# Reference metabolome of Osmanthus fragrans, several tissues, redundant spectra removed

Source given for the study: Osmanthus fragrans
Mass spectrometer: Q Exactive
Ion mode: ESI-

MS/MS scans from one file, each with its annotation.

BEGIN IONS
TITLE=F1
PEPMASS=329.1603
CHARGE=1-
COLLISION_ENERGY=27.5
59.0137 15 C2H3O2-
68.9980 6 C3HO2-
71.0137 31 C3H3O2-
73.0294 34 C3H5O2-
75.0087 19 C2H3O3-
83.0139 10 C4H3O2-
85.0294 9 C4H5O2-
87.0087 36 C3H3O3-
99.0085 22 C4H3O3-
101.0244 43 C4H5O3-
111.0088 35 C5H3O3-
113.0245 16 C5H5O3-
129.0194 47 C5H5O4-
159.0298 100 C6H7O5- (C10H18O2 lost)
END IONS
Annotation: C16H25O7-; most likely C16H26O7 as [M-H]-. No structure assigned. (p = 0.92)

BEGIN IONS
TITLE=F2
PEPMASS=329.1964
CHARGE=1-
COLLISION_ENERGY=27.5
57.0344 5 C3H5O-
59.0137 17 C2H3O2-
97.0658 16 C6H9O-
111.0815 4
123.0815 7 C8H11O-
125.0971 99 C8H13O-
126.1004 4
141.0918 4
159.1024 32 C8H15O3- (C9H14O3 lost)
187.0972 24 C9H15O4- (C8H14O2 lost)
231.1507 4
267.1961 7
311.1857 9
329.1965 100 C17H29O6- precursor
END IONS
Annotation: C17H29O6-; most likely C17H30O6 as [M-H]-. No structure assigned. (p = 0.98).
Ranked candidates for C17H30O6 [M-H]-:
  O=C(O)CCCCCCCOC(=O)CCCCCCCC(=O)O (in silico), p=0.16
  none of these, p=0.84

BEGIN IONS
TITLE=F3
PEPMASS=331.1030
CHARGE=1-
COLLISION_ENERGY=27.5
59.0137 86 C2H3O2-
71.0138 47 C3H3O2-
85.0294 10 C4H5O2-
89.0244 47 C3H5O3-
93.0345 5
95.0138 8 C5H3O2-
101.0244 31 C4H5O3-
107.0500 8
113.0243 19 C5H5O3-
119.0349 23 C4H7O4-
123.0454 13 C7H7O2-
151.0400 100 C8H7O3- (C6H12O6 lost)
179.0559 5 C6H11O6- (C8H8O3 lost)
331.1029 74 C14H19O9- precursor
END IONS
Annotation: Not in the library, but it fragments like Hydroxytyrosol 1-O-glucoside (OCC1OC(OCCc2ccc(O)c(O)c2)C(O)C(O)C1O) offset by +15.9949 = +O. 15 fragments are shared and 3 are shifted. Likely C14H20O9, observed as [M-H]-. Suggests an extra oxygen (hydroxylated or oxidized form). The scaffold is a hypothesis.

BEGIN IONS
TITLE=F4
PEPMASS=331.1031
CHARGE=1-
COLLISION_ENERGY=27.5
59.0137 26 C2H3O2-
71.0137 14 C3H3O2-
85.0294 8 C4H5O2-
101.0244 11 C4H5O3-
108.0216 100 C6H4O2-•
109.0298 19 C6H5O2-
113.0243 8 C5H5O3-
123.0452 8 C7H7O2-
150.0323 5
151.0399 25 C8H7O3- (C6H12O6 lost)
153.0194 6
161.0453 26 C6H9O5- (C8H10O4 lost)
169.0499 8
271.0824 17
END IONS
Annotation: Level 2: Arbutin | C12H16O7 | [M+CH3COO]- | OCC1OC(Oc2ccc(O)cc2)C(O)C(O)C1O Regioisomers cannot be ruled out by MS2.

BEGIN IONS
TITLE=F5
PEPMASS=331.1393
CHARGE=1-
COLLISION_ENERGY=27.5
57.0343 4
69.0346 8 C4H5O-
71.0138 5 C3H3O2-
73.0294 15 C3H5O2-
87.0086 3
101.0244 5 C4H5O3-
103.0400 3
139.1129 11 C9H15O- (C6H8O7 lost)
183.1024 100 C10H15O3- (C5H8O5 lost)
184.1055 4
331.1389 15 C15H23O8- precursor
END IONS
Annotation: C15H23O8-; most likely C15H24O8 as [M-H]-. No structure assigned. (p = 0.98)

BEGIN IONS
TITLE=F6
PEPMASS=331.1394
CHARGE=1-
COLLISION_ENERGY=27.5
55.0187 15 C3H3O-
59.0137 100 C2H3O2-
71.0137 79 C3H3O2-
73.0294 10 C3H5O2-
85.0294 24 C4H5O2-
89.0243 71 C3H5O3-
101.0243 49 C4H5O3-
113.0244 30 C5H5O3-
119.0349 29 C4H7O4-
129.0193 21 C5H5O4-
147.0299 16 C5H7O5- (C10H16O3 lost)
173.0452 17 C7H9O5- (C8H14O3 lost)
183.1023 44 C10H15O3- (C5H8O5 lost)
331.1392 24 C15H23O8- precursor
END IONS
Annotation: C15H23O8-; most likely C15H24O8 as [M-H]-. No structure assigned. (p = 0.97)

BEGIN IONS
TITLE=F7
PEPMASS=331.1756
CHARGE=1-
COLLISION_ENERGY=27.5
58.0059 5
59.0137 100 C2H3O2-
71.0137 66 C3H3O2-
72.9930 4 C2HO3-
85.0294 13 C4H5O2-
89.0243 70 C3H5O3-
95.0138 5 C5H3O2-
101.0243 33 C4H5O3-
113.0243 25 C5H5O3-
119.0349 27 C4H7O4-
END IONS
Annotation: C16H27O7-; most likely C16H28O7 as [M-H]-. No structure assigned. (p = 0.97)

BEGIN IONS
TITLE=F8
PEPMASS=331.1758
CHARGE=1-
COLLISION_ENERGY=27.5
59.0137 81 C2H3O2-
71.0137 74 C3H3O2-
73.0294 77 C3H5O2-
83.0137 12 C4H3O2-
85.0294 33 C4H5O2-
89.0243 15 C3H5O3-
101.0243 65 C4H5O3-
113.0244 28 C5H5O3-
135.0451 53 C8H7O2- (C8H20O5 lost)
161.0252 16 C9H5O3- (C7H22O4 lost)
161.0453 96 C6H9O5- (C10H18O2 lost)
173.0452 31 C7H9O5- (C9H18O2 lost)
179.0347 47 C9H7O4- (C7H20O3 lost)
331.1755 100 C16H27O7- precursor
END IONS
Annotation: C16H27O7-; most likely C16H28O7 as [M-H]-. No structure assigned. (p = 0.94)

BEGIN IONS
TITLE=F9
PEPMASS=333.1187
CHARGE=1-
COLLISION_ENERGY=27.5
59.0137 72 C2H3O2-
71.0137 58 C3H3O2-
85.0293 14 C4H5O2-
89.0243 61 C3H5O3-
97.0658 62 C6H9O-
101.0244 35 C4H5O3-
113.0244 24 C5H5O3-
115.0763 14 C6H11O2-
119.0349 23 C4H7O4-
135.0452 13 C8H7O2- (C6H14O7 lost)
153.0554 27 C8H9O3- (C6H12O6 lost)
159.0661 100 C7H11O4- (C7H10O5 lost)
173.0449 19
333.1184 43 C14H21O9- precursor
END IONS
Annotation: C14H21O9-; most likely C14H22O9 as [M-H]-. No structure assigned. (p = 0.94)

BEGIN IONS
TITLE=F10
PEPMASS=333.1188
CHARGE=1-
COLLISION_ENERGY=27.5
67.0188 4 C4H3O-
71.0139 5 C3H3O2-
93.0345 26 C6H5O-
97.0658 20 C6H9O-
111.0450 6 C6H7O2-
115.0764 6 C6H11O2-
127.0764 5 C7H11O2-
137.0242 3
155.0349 4 C7H7O4- (C7H14O5 lost)
159.0660 29 C7H11O4- (C7H10O5 lost)
171.0665 4 C8H11O4- (C6H10O5 lost)
173.0452 100 C7H9O5- (C7H12O4 lost)
174.0484 4
333.1185 19 C14H21O9- precursor
END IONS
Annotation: Ion formula C14H21O9-; adduct and structure open. (p = 0.99)

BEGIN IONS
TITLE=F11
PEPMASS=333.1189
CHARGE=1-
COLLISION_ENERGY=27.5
59.0137 74 C2H3O2-
71.0137 45 C3H3O2-
78.9590 19
85.0294 9 C4H5O2-
89.0243 41 C3H5O3-
101.0244 31 C4H5O3-
109.0657 10
113.0245 15 C5H5O3-
119.0349 18 C4H7O4-
152.9955 14
153.0556 6 C8H9O3- (C6H12O6 lost)
159.0660 6
241.0117 9
333.1187 100 C14H21O9- precursor
END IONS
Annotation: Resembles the [M-H]- spectrum of 2-methylidene-4-[(2R,3R,4S,5S,6R)-3,4,5-trihydroxy-6-(hydroxymethyl)oxan-2-yl]oxybutanoic acid (C=C(CCOC1OC(CO)C(O)C(O)C1O)C(=O)O, m/z 277.0929); the precursor differs by +C3H4O. (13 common, 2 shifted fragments) So [M-H]- of C14H22O9. The link is tentative.

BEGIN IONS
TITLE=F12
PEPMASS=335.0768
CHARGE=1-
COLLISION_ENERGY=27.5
61.9884 3
93.0345 11 C6H5O-
111.0452 4 C6H7O2-
133.0295 8 C8H5O2-
134.0373 6
135.0451 100 C8H7O2-
136.0484 5
137.0241 5 C7H5O3- (C9H10O5 lost)
161.0243 24 C9H5O3- (C7H10O5 lost)
179.0348 87 C9H7O4- (C7H8O4 lost)
180.0379 5
335.0768 32 C16H15O8- precursor
END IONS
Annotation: C16H15O8-; most likely C16H16O8 as [M-H]-. No structure assigned. (p = 1.00).
Ranked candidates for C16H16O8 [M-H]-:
  Dattelic acid, O=C(C=Cc1ccc(O)c(O)c1)OC1CC(C(=O)O)=CC(O)C1O, p=0.30
  O=C(C=Cc1ccc(O)c(O)c1)OC12CC(O)C(O)C(C1)OC2=O, p=0.10
  3-Caffeoylquinic acid lactone, O=C(C=Cc1ccc(O)c(O)c1)OC1CC2(O)CC(OC2=O)C1O, p=0.05
  4-o-caffeoylshikimic acid, O=C(C=Cc1ccc(O)c(O)c1)OC1C(O)C=C(C(=O)O)CC1O, p=0.05
  O=C(C=Cc1ccc(O)c(O)c1)OC1CC2(O)CC(O)C1OC2=O, p=0.04
  none of these, p=0.46

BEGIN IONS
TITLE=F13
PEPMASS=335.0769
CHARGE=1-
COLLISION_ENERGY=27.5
93.0344 12 C6H5O-
111.0450 3
133.0294 8 C8H5O2-
134.0375 5
135.0451 100 C8H7O2-
136.0484 5
137.0243 5 C7H5O3- (C9H10O5 lost)
161.0242 24 C9H5O3- (C7H10O5 lost)
179.0348 85 C9H7O4- (C7H8O4 lost)
180.0381 4
335.0769 29 C16H15O8- precursor
END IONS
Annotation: C16H15O8-; most likely C16H16O8 as [M-H]-. No structure assigned. (p = 1.00).
Ranked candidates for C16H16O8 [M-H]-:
  Dattelic acid, O=C(C=Cc1ccc(O)c(O)c1)OC1CC(C(=O)O)=CC(O)C1O, p=0.30
  O=C(C=Cc1ccc(O)c(O)c1)OC12CC(O)C(O)C(C1)OC2=O, p=0.10
  3-Caffeoylquinic acid lactone, O=C(C=Cc1ccc(O)c(O)c1)OC1CC2(O)CC(OC2=O)C1O, p=0.05
  4-o-caffeoylshikimic acid, O=C(C=Cc1ccc(O)c(O)c1)OC1C(O)C=C(C(=O)O)CC1O, p=0.05
  O=C(C=Cc1ccc(O)c(O)c1)OC1CC2(O)CC(O)C1OC2=O, p=0.04
  none of these, p=0.46

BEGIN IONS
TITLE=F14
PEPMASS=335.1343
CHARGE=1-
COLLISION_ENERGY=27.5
59.0137 69 C2H3O2-
71.0137 45 C3H3O2-
72.9929 4 C2HO3-
85.0294 9 C4H5O2-
89.0243 39 C3H5O3-
101.0243 33 C4H5O3-
113.0244 16 C5H5O3-
119.0348 20 C4H7O4-
120.9963 7
155.0713 7 C8H11O3- (C6H12O6 lost)
173.0816 4 C8H13O4- (C6H10O5 lost)
179.0560 4 C6H11O6- (C8H12O3 lost)
213.0768 4 C10H13O5- (C4H10O4 lost)
335.1343 100 C14H23O9- precursor
END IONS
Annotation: C14H23O9-; most likely C14H24O9 as [M-H]-. No structure assigned. (p = 0.99)

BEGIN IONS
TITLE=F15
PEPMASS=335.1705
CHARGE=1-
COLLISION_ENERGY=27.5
59.0137 9 C2H3O2-
71.0137 10 C3H3O2-
73.0293 4 C3H5O2-
83.0138 2 C4H3O2-
85.0294 4 C4H5O2-
87.0087 1 C3H3O3-
101.0242 6 C4H5O3-
113.0243 2 C5H5O3-
127.1127 2 C8H15O-
173.0453 2 C7H9O5- (C8H18O3 lost)
173.1179 34 C9H17O3- (C6H10O5 lost)
174.1214 2
317.1609 3 C15H25O7- (H2O lost)
335.1704 100 C15H27O8- precursor
END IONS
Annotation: C15H27O8-; most likely C15H28O8 as [M-H]-. No structure assigned. (p = 0.99).
Ranked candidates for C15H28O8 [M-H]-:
  O=C(O)CCCCCCCCOC1OC(CO)C(O)C(O)C1O (in silico), p=0.16
  none of these, p=0.84

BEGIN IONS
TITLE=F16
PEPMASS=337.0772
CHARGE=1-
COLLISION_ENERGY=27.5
71.0138 4 C3H3O2-
85.0295 10 C4H5O2-
96.9601 6
99.0086 4 C4H3O3-
113.0243 5 C5H5O3-
113.9958 18 C4H2O4-•
115.0037 7 C4H3O4-
119.0503 20 C8H7O-
129.0189 4 C5H5O4-
157.0142 4 C6H5O5- (C6H12O6 lost)
163.0400 31 C9H7O3- (C3H10O8 lost)
174.0168 17 C6H6O6-•
277.0562 18
337.0772 100 C12H17O11- precursor
END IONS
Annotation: Ion formula C12H17O11-; adduct and structure open. (p = 1.00)

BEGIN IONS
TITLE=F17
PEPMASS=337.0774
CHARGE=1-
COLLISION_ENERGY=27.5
59.0137 8 C2H3O2-
85.0295 24 C4H5O2-
93.0344 6 C6H5O-
113.0244 7 C5H5O3-
113.9958 15 C4H2O4-•
115.0036 6 C4H3O4-
119.0502 51 C8H7O-
163.0400 100 C9H7O3- (C3H10O8 lost)
164.0434 7
173.0451 6 C7H9O5- (C5H8O6 lost)
174.0168 14 C6H6O6-•
191.0560 13 C7H11O6- (C5H6O5 lost)
277.0557 15
337.0771 84 C12H17O11- precursor
END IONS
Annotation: Ion formula C12H17O11-; adduct and structure open. (p = 1.00)

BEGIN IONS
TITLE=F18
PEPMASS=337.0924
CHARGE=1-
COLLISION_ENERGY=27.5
67.0188 4 C4H3O-
93.0344 26 C6H5O-
111.0451 5 C6H7O2-
119.0501 14 C8H7O-
137.0243 4 C7H5O3-
155.0347 4 C7H7O4- (C9H10O4 lost)
163.0399 19 C9H7O3- coumarate
173.0452 100 C7H9O5- (C9H8O3 lost)
174.0488 5
191.0559 7 C7H11O6- quinate
337.0922 4 C16H17O8- precursor
END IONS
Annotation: Neutral formula C16H18O8 ([M-H]-); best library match 4-P-Coumaroylquinic acid, SMILES O=C(C=Cc1ccc(O)cc1)OC1C(O)CC(O)(C(=O)O)CC1O.

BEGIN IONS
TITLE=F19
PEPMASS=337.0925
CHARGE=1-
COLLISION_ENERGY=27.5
85.0294 6
93.0344 5 C6H5O-
173.0451 3 C7H9O5- (C9H8O3 lost)
191.0558 100 C7H11O6- quinate
192.0591 4
END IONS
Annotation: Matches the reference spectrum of 1,3,4-trihydroxy-5-[(E)-3-(4-hydroxyphenyl)prop-2-enoyl]oxycyclohexane-1-carboxylic acid. Formula C16H18O8, ion [M-H]-, structure O=C(C=Cc1ccc(O)cc1)OC1CC(O)(C(=O)O)CC(O)C1O. Regioisomers cannot be ruled out by MS2.

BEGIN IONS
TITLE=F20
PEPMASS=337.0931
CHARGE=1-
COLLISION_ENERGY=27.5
67.0188 5 C4H3O-
85.0294 6 C4H5O2-
87.0088 6 C3H3O3-
93.0345 31 C6H5O-
111.0451 6 C6H7O2-
119.0502 18 C8H7O-
163.0399 23 C9H7O3- (C7H10O5 lost)
173.0452 34 C7H9O5- (C9H8O3 lost)
191.0558 100 C7H11O6- (C9H6O2 lost)
192.0596 5
337.0923 6 C16H17O8- precursor
END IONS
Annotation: Ion formula C16H17O8-; adduct and structure open. (p = 1.00)

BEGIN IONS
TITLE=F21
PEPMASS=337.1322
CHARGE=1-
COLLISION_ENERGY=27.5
96.9600 100 HO4S-
337.1323 45 C14H25O7S- precursor
END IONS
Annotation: C14H25O7S-; most likely C14H26O7S as [M-H]-. No structure assigned. (p = 0.99)

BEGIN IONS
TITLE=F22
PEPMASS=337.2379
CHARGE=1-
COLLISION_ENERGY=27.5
57.0344 5 C3H5O-
59.0137 5 C2H3O2-
87.0450 100 C4H7O2-
116.0505 11
191.0561 5
275.2369 3
337.2378 89 C20H33O4- precursor
END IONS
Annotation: C20H33O4-; most likely C20H34O4 as [M-H]-. No structure assigned. (p = 0.97)

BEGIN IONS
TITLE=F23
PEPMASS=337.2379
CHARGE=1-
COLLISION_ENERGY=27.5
59.0137 100 C2H3O2-
277.2169 7
295.2273 35
296.2315 5
337.2378 11 C20H33O4- precursor
END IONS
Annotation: C20H33O4-; most likely C20H34O4 as [M-H]-. No structure assigned. (p = 0.99).
Ranked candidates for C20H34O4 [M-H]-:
  9-acetyloxyoctadeca-10,12-dienoic acid, CCCCCC=CC=CC(CCCCCCCC(=O)O)OC(C)=O, p=0.14
  13-acetyloxyoctadeca-9,11-dienoic acid, CCCCCC(C=CC=CCCCCCCCC(=O)O)OC(C)=O, p=0.12
  8-acetyloxyoctadeca-9,12-dienoic acid, CCCCCC=CCC=CC(CCCCCCC(=O)O)OC(C)=O, p=0.06
  6-acetyloxyoctadeca-9,12-dienoic acid, CCCCCC=CCC=CCCC(CCCCC(=O)O)OC(C)=O, p=0.04
  none of these, p=0.64

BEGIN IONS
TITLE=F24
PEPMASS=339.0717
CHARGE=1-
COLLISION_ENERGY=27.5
133.0294 9 C8H5O2-
177.0191 100 C9H5O4- (C6H10O5 lost)
178.0225 6
339.0714 13 C15H15O9- precursor
END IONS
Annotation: Esculin, C15H16O9, [M-H]-, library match (level 2). SMILES O=c1ccc2cc(OC3OC(CO)C(O)C(O)C3O)c(O)cc2o1 Alternative with the same formula: Cichoriin (O=c1ccc2cc(O)c(OC3OC(CO)C(O)C(O)C3O)cc2o1).

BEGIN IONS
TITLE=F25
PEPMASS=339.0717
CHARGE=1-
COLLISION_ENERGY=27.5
133.0294 9 C8H5O2-
177.0191 100 C9H5O4- (C6H10O5 lost)
178.0225 6
339.0714 13 C15H15O9- precursor
END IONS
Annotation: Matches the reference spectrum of Esculin. Formula C15H16O9, ion [M-H]-, structure Oc1cc2oc(=O)ccc2cc1OC1OC(CO)C(O)C(O)C1O. The isomer Cichoriin (O=c1ccc2cc(O)c(OC3OC(CO)C(O)C(O)C3O)cc2o1) fits about as well.

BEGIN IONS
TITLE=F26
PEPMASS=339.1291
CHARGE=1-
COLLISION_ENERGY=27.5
59.0137 100 C2H3O2-
61.9881 17
71.0137 46 C3H3O2-
85.0297 15 C4H5O2-
87.0087 13 C3H3O3-
89.0244 36 C3H5O3-
101.0244 48 C4H5O3-
113.0242 17 C5H5O3-
119.0346 16 C4H7O4-
161.0454 21 C6H9O5- (C7H14O5 lost)
179.0555 18
279.0394 8
279.1081 12
339.1300 10 C13H23O10- precursor
END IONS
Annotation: Ion formula C13H23O10-; adduct and structure open. (p = 1.00)

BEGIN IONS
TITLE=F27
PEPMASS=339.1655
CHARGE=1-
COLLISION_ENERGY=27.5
59.0137 100 C2H3O2-
71.0137 3
101.0241 4
177.0191 19 C9H5O4- (C5H22O5 lost)
279.1449 10 C12H23O7- (C2H4O2 lost)
END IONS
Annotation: C14H27O9-; most likely C12H24O7 as [M+CH3COO]-. No structure assigned. (p = 0.93)

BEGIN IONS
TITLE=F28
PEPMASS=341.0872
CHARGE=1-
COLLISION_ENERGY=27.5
71.0139 4 C3H3O2-
99.0088 3
117.0345 11 C8H5O-
134.0373 96 C8H6O2-•
135.0405 5
147.0298 9 C5H7O5- (C10H10O4 lost)
149.0605 9 C9H9O2- (C6H8O7 lost)
178.0271 5
193.0503 100 C10H9O4- (C5H8O5 lost)
194.0541 6
341.0854 3 C15H17O9- precursor
END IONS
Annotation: C15H17O9-; most likely C15H18O9 as [M-H]-. No structure assigned. Likely class: Cinnamic acids and derivatives. (p = 1.00)

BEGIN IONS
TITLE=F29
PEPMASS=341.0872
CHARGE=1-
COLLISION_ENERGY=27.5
73.0294 4
117.0345 9 C8H5O-
134.0372 100 C8H6O2-•
135.0399 4
149.0605 7 C9H9O2- (C6H8O7 lost)
178.0270 4
193.0502 100 C10H9O4- (C5H8O5 lost)
194.0537 7
END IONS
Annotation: C15H17O9-; most likely C15H18O9 as [M-H]-. No structure assigned. (p = 0.99)

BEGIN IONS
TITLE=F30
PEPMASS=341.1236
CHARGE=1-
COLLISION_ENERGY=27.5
59.0137 100 C2H3O2-
71.0137 45 C3H3O2-
73.0294 43 C3H5O2-
83.0136 10 C4H3O2-
85.0295 11 C4H5O2-
89.0244 21 C3H5O3-
101.0243 31 C4H5O3-
113.0244 23 C5H5O3-
119.0501 44 C8H7O-
133.0295 7 C8H5O2-
161.0243 29 C9H5O3- (C7H16O5 lost)
179.0346 8 C9H7O4- (C7H14O4 lost)
281.1028 17 C14H17O6- (C2H4O2 lost)
299.1120 6
END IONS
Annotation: Ion formula C16H21O8-; adduct and structure open. (p = 1.00)
